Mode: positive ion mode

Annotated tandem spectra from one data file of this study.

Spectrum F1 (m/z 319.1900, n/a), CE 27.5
55.0550|18 C4H7+
67.0550|20 C5H7+
69.0706|55 C5H9+
79.0548|20 C6H7+
81.0706|27 C6H9+
83.0861|17 C6H11+
91.0546|18 C7H7+
93.0703|29 C7H9+
95.0861|28 C7H11+
105.0700|29 C8H9+
107.0859|26 C8H11+
109.1014|22 C8H13+
119.0855|21 C9H11+
121.1011|28 C9H13+
131.0853|19 C10H11+
135.0804|67 C9H11O+
137.0595|56 C8H9O2+
139.1116|30 C9H15O+
143.0856|21 C11H11+
147.0803|33 C10H11O+
149.0600|27 C9H9O2+
151.0753|78 C9H11O2+
159.0802|28 C11H11O+
163.0753|53 C10H11O2+
171.0802|21 C12H11O+
175.0752|82 C11H11O2+
177.0908|45 C11H13O2+
187.0750|22 C12H11O2+
189.0909|31 C12H13O2+
203.1066|20 C13H15O2+
271.1692|18 C18H23O2+
273.1838|29
289.1795|163 C18H25O3+
301.1794|330 C19H25O3+
302.1841|22
319.1900|1000 C19H27O4+ (precursor)
Annotation: The ion is C19H27O4+.

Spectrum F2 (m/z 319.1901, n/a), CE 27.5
55.0551|27 C4H7+
69.0706|83 C5H9+
81.0705|36 C6H9+
83.0861|27 C6H11+
93.0703|35 C7H9+
95.0860|52 C7H11+
105.0704|29 C8H9+
107.0857|30 C8H11+
109.1014|25 C8H13+
121.1011|34 C9H13+
135.0805|94 C9H11O+
137.0598|26 C8H9O2+
139.1118|52 C9H15O+
147.0806|27 C10H11O+
151.0753|129 C9H11O2+
159.0800|28 C11H11O+
163.0754|73 C10H11O2+
169.0495|26 C8H9O4+
171.0804|34 C12H11O+
175.0754|106 C11H11O2+
177.0910|25 C11H13O2+
189.0914|32 C12H13O2+
273.1844|30 C18H25O2+
301.1796|607 C19H25O3+
302.1841|34
319.1901|1000 C19H27O4+ (precursor)
Annotation: The ion is C19H27O4+.

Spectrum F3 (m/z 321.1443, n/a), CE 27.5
67.0550|119 C5H7+
94.0656|118 C6H8N+
122.0602|373 C7H8NO+
136.0756|694 C8H10NO+
164.0705|1000 C9H10NO2+
177.0543|43 C10H9O3+
182.0811|766 C9H12NO3+
Annotation: The ion is C16H21N2O5+.

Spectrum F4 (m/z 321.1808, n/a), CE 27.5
81.0341|172 C5H5O+
81.0704|41 C6H9+
86.0970|1000 C5H12N+
93.0703|46 C7H9+
103.0546|54 C8H7+
109.0286|46 C6H5O2+
117.0338|54 C8H5O+
120.0809|914 C8H10N+
128.1071|429 C7H14NO+
145.0284|108 C9H5O2+
156.1018|120 C8H14NO2+
166.0863|494 C9H12NO2+
177.0546|148 C10H9O3+
Annotation: Likely formula C17H24N2O4 ([M+H]+, ion C17H25N2O4+).
Chance of each structure for C17H24N2O4 [M+H]+: 0.20 CC(=O)NC(CC(C)C)C(=O)NC(Cc1ccccc1)C(=O)O; 0.16 CCC(C)C(NC(C)=O)C(=O)NC(Cc1ccccc1)C(=O)O (in silico); 0.64 none of these

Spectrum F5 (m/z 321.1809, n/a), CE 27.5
84.0814|121 C5H10N+
89.0391|47 C7H5+
101.1077|49 C5H13N2+
117.0337|197 C8H5O+
145.0283|628 C9H5O2+
149.0596|70 C9H9O2+
177.0545|1000 C10H9O3+
277.1544|418 C15H21N2O3+
321.1803|48 C17H25N2O4+ (precursor)
Annotation: Likely formula C17H24N2O4 ([M+H]+, ion C17H25N2O4+).
Chance of each structure for C17H24N2O4 [M+H]+: 0.16 CCC(=O)NCCCCNC(=O)C=Cc1ccc(O)c(OC)c1 (in silico); 0.05 COc1cc(C=CC(=O)NCCCCCNC(C)=O)ccc1O (in silico); 0.79 none of these

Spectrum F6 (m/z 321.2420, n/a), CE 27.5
55.0550|137 C4H7+
67.0550|98 C5H7+
69.0706|83 C5H9+
79.0548|75 C6H7+
81.0705|204 C6H9+
83.0496|107 C5H7O+
91.0546|127 C7H7+
93.0703|139 C7H9+
95.0859|321 C7H11+
105.0702|442 C8H9+
107.0858|296 C8H11+
109.1014|239 C8H13+
119.0857|339 C9H11+
121.1014|130 C9H13+
123.1169|63 C9H15+
133.1011|285 C10H13+
135.1170|47 C10H15+
147.1167|806 C11H15+
161.1322|168 C12H17+
163.1478|122 C12H19+
175.1482|52 C13H19+
203.1793|1000 C15H23+
204.1830|45
221.1900|71 C15H25O+
321.2419|101 C20H33O3+ (precursor)
Annotation: The ion is C20H33O3+.

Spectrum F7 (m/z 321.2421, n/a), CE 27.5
55.0550|107 C4H7+
67.0550|105 C5H7+
69.0705|78 C5H9+
79.0547|68 C6H7+
81.0704|204 C6H9+
83.0497|99 C5H7O+
91.0547|98 C7H7+
93.0702|149 C7H9+
95.0860|346 C7H11+
105.0702|443 C8H9+
107.0858|296 C8H11+
109.1015|221 C8H13+
119.0857|330 C9H11+
121.1012|152 C9H13+
123.1170|67 C9H15+
133.1011|247 C10H13+
135.1165|67 C10H15+
147.1167|785 C11H15+
161.1324|174 C12H17+
163.1481|110 C12H19+
175.1480|40 C13H19+
203.1793|1000 C15H23+
221.1898|79 C15H25O+
321.2430|132 C20H33O3+ (precursor)
Annotation: The ion is C20H33O3+.

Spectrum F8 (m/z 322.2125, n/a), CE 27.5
72.0815|124 C4H10N+
112.1123|72 C7H14N+
117.0337|189 C8H5O+
129.1387|44 C7H17N2+
145.0284|676 C9H5O2+
146.1652|56 C7H20N3+
149.0597|67 C9H9O2+
177.0546|1000 C10H9O3+
178.0580|59
234.1128|51 C13H16NO3+
248.1284|67 C14H18NO3+
295.0594|40
305.1857|78 C17H25N2O3+
322.2123|761 C17H28N3O3+ (precursor)
Annotation: Likely formula C17H27N3O3 ([M+H]+, ion C17H28N3O3+). Likely class: Phenols.
Chance of each structure for C17H27N3O3 [M+H]+: 0.30 COc1cc(C=CC(=O)NCCCCNCCCN)ccc1O; 0.07 COc1cc(C=CC(=O)NCCCNCCCCN)ccc1O (in silico); 0.63 none of these

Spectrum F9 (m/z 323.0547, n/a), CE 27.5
165.0699|196
169.0649|21
176.0619|48 C14H8+•
177.0697|56 C14H9+
193.0647|118 C14H9O+
197.0601|39
205.0645|91 C15H9O+
211.0754|83
221.0595|312 C15H9O2+
223.0751|33 C15H11O2+
225.0541|44 C14H9O3+
233.0595|57 C16H9O2+
239.0701|128 C15H11O3+
249.0545|341 C16H9O3+
250.0609|40
251.0704|33 C16H11O3+
252.0417|79 C15H8O4+•
253.0493|54 C15H9O4+
266.0564|23
267.0649|220 C16H11O4+
277.0493|262 C17H9O4+
278.0561|28
279.0653|57 C17H11O4+
281.0442|129 C16H9O5+
284.0321|23
295.0598|470 C17H11O5+
296.0623|25
305.0443|84
323.0546|1000 C18H11O6+ (precursor)
Annotation: The ion is C18H11O6+.

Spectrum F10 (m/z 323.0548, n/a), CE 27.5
165.0698|204
176.0617|35
177.0699|50 C14H9+
193.0647|125 C14H9O+
197.0594|38
205.0645|91 C15H9O+
211.0751|62
221.0594|295 C15H9O2+
222.0639|25
223.0751|26 C15H11O2+
225.0543|53 C14H9O3+
233.0595|53 C16H9O2+
239.0701|103 C15H11O3+
249.0545|381 C16H9O3+
250.0612|43
251.0702|29 C16H11O3+
252.0415|82 C15H8O4+•
253.0492|53 C15H9O4+
266.0576|23
267.0651|222 C16H11O4+
277.0493|276 C17H9O4+
278.0539|26
279.0650|53 C17H11O4+
281.0442|113 C16H9O5+
284.0328|21
295.0598|462 C17H11O5+
296.0627|26
305.0444|89
323.0546|1000 C18H11O6+ (precursor)
Annotation: The ion is C18H11O6+.

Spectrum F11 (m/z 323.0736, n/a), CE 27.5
161.0209|146 C7H6NaO3+
185.0420|697 C6H10NaO5+
323.0736|1000 C13H16NaO8+ (precursor)
Annotation: Likely formula C13H16O8 ([M+Na]+, ion C13H16NaO8+).
Chance of each structure for C13H16O8 [M+Na]+: 0.04 1-(4-Hydroxybenzoyl)glucose, O=C(OC1OC(CO)C(O)C(O)C1O)c1ccc(O)cc1; 0.04 Benzoic acid + 1O, O-Hex, O=C(O)c1ccccc1OC1OC(CO)C(O)C(O)C1O; 0.03 glucosyl salicylate, O=C(OC1OC(CO)C(O)C(O)C1O)c1ccccc1O; 0.89 none of these

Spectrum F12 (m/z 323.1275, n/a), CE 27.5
105.0702|120 C8H9+
115.0544|40 C9H7+
133.0650|71 C9H9O+
137.0596|163 C8H9O2+
146.0363|61
161.0597|765 C10H9O2+
199.0750|53 C13H11O2+
202.0774|195 C16H10+•
203.0853|295 C16H11+
205.0643|48 C15H9O+
219.0802|94 C16H11O+
220.0879|120 C16H12O+•
221.0601|51 C15H9O2+
230.0724|46
231.0802|537 C17H11O+
232.0869|84
247.0750|78 C17H11O2+
248.0830|249 C17H12O2+•
249.0544|40 C16H9O3+
259.0752|429 C18H11O2+
260.0829|327 C18H12O2+•
263.1065|205 C18H15O2+
275.0695|52
276.0780|222 C18H12O3+•
277.0494|40
277.0852|48
291.1012|1000 C19H15O3+
292.1064|86
293.0809|41 C18H13O4+
295.0604|62
308.1050|43
323.1274|788 C20H19O4+ (precursor)
Annotation: The ion is C20H19O4+.

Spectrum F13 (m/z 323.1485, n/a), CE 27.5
79.0550|396 C6H7+
81.0705|217 C6H9+
91.0546|616 C7H7+
93.0703|290 C7H9+
95.0496|403 C6H7O+
105.0701|676 C8H9+
107.0495|445 C7H7O+
107.0858|345 C8H11+
109.0651|393 C7H9O+
117.0700|388 C9H9+
119.0858|299 C9H11+
121.0650|225 C8H9O+
128.0622|237 C10H8+•
129.0701|323 C10H9+
131.0856|1000 C10H11+
133.0647|202 C9H9O+
135.0804|827 C9H11O+
143.0855|811 C11H11+
145.0645|330 C10H9O+
145.1010|265 C11H13+
147.0801|361 C10H11O+
156.0937|283 C12H12+•
157.1013|217 C12H13+
159.0804|604 C11H11O+
163.0751|359 C10H11O2+
171.1167|489 C13H15+
177.0907|313 C11H13O2+
181.1015|199 C14H13+
187.0757|275 C12H11O2+
189.1270|201 C13H17O+
199.1113|574 C14H15O+
205.0862|244 C12H13O3+
217.1219|404 C14H17O2+
227.1073|300 C15H15O2+
245.1177|615 C15H17O3+
263.1277|807 C15H19O4+
Annotation: Likely formula C17H22O6 ([M+H]+, ion C17H23O6+).

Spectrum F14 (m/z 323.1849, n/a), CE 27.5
57.0343|91 C3H5O+
67.0550|101 C5H7+
79.0547|112 C6H7+
81.0705|204 C6H9+
85.0653|271 C5H9O+
91.0546|206 C7H7+
93.0704|98 C7H9+
95.0495|125 C6H7O+
105.0702|442 C8H9+
107.0859|106 C8H11+
117.0701|157 C9H9+
119.0856|242 C9H11+
121.0650|90 C8H9O+
128.0623|98
129.0701|198 C10H9+
131.0854|269 C10H11+
133.1012|95 C10H13+
135.0805|114 C9H11O+
143.0855|468 C11H11+
145.1010|493 C11H13+
147.0801|258 C10H11O+
147.1170|88 C11H15+
155.0852|135 C12H11+
157.1013|241 C12H13+
159.1169|213 C12H15+
161.0961|221 C11H13O+
171.1173|110 C13H15+
173.0961|308 C12H13O+
177.0904|117 C11H13O2+
185.1322|295 C14H17+
191.1064|135 C12H15O2+
195.1169|91 C15H15+
203.1427|133 C14H19O+
213.1274|279 C15H17O+
231.1378|1000 C15H19O2+
249.1481|106 C15H21O3+
Annotation: The ion is C18H27O5+.

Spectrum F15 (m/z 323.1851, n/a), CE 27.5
57.0343|214 C3H5O+
79.0549|228 C6H7+
81.0706|188 C6H9+
83.0498|130 C5H7O+
91.0546|275 C7H7+
93.0704|260 C7H9+
95.0496|519 C6H7O+
95.0859|156 C7H11+
98.9757|122
105.0702|497 C8H9+
107.0856|318 C8H11+
109.0653|156 C7H9O+
117.0698|124 C9H9+
119.0858|447 C9H11+
121.1014|183 C9H13+
123.0804|142 C8H11O+
131.0856|251 C10H11+
133.1008|367 C10H13+
142.0779|140 C11H10+•
143.0854|281 C11H11+
145.1012|1000 C11H13+
147.0804|149 C10H11O+
147.1171|134 C11H15+
149.0959|165 C10H13O+
157.1010|229 C12H13+
159.1168|134 C12H15+
161.0965|236 C11H13O+
163.1118|300 C11H15O+
173.0958|386 C12H13O+
175.1480|335 C13H19+
185.1326|163 C14H17+
191.1068|204 C12H15O2+
203.1433|423 C14H19O+
213.1274|253 C15H17O+
231.1374|645 C15H19O2+
249.1487|184 C15H21O3+
Annotation: The ion is C18H27O5+.

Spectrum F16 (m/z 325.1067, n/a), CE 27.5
190.0776|68
191.0853|349 C15H11+
219.0802|477 C16H11O+
247.0751|1000 C17H11O2+
248.0789|57
265.0858|211 C17H13O3+
Annotation: The ion is C19H17O5+.

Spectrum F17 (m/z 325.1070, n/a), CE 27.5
165.0697|31 C13H9+
167.0856|19 C13H11+
178.0778|29 C14H10+•
179.0851|20 C14H11+
180.0933|16
183.0442|18 C12H7O2+
183.0804|16 C13H11O+
191.0853|16 C15H11+
192.0929|44 C15H12+•
195.0802|20 C14H11O+
195.1167|23 C15H15+
201.0546|16 C12H9O3+
201.0905|17 C13H13O2+
207.1162|30 C16H15+
208.0886|15
211.0388|142 C13H7O3+
223.0760|30 C15H11O2+
223.1109|22
233.0958|29 C17H13O+
234.0678|36 C16H10O2+•
235.0754|31 C16H11O2+
235.1111|16 C17H15O+
236.0822|25
238.0987|34 C16H14O2+•
239.1064|28 C16H15O2+
248.0827|32 C17H12O2+•
251.0701|46 C16H11O3+
251.1067|103 C17H15O2+
263.1066|136 C18H15O2+
266.0937|34 C17H14O3+•
267.0652|17 C16H11O4+
269.1166|16 C17H17O3+
277.0499|18 C17H9O4+
281.1171|224 C18H17O3+
307.0965|61 C19H15O4+
325.1067|1000 C19H17O5+ (precursor)
Annotation: The ion is C19H17O5+.

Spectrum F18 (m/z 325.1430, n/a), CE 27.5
203.0853|52 C16H11+
204.0933|251 C16H12+•
219.0838|47
219.1166|331 C17H15+
224.0836|56
229.1001|49
232.0880|147 C17H12O+•
247.1117|427 C18H15O+
265.1222|1000 C18H17O2+
266.1264|46
325.1429|57 C20H21O4+ (precursor)
Annotation: The ion is C20H21O4+.
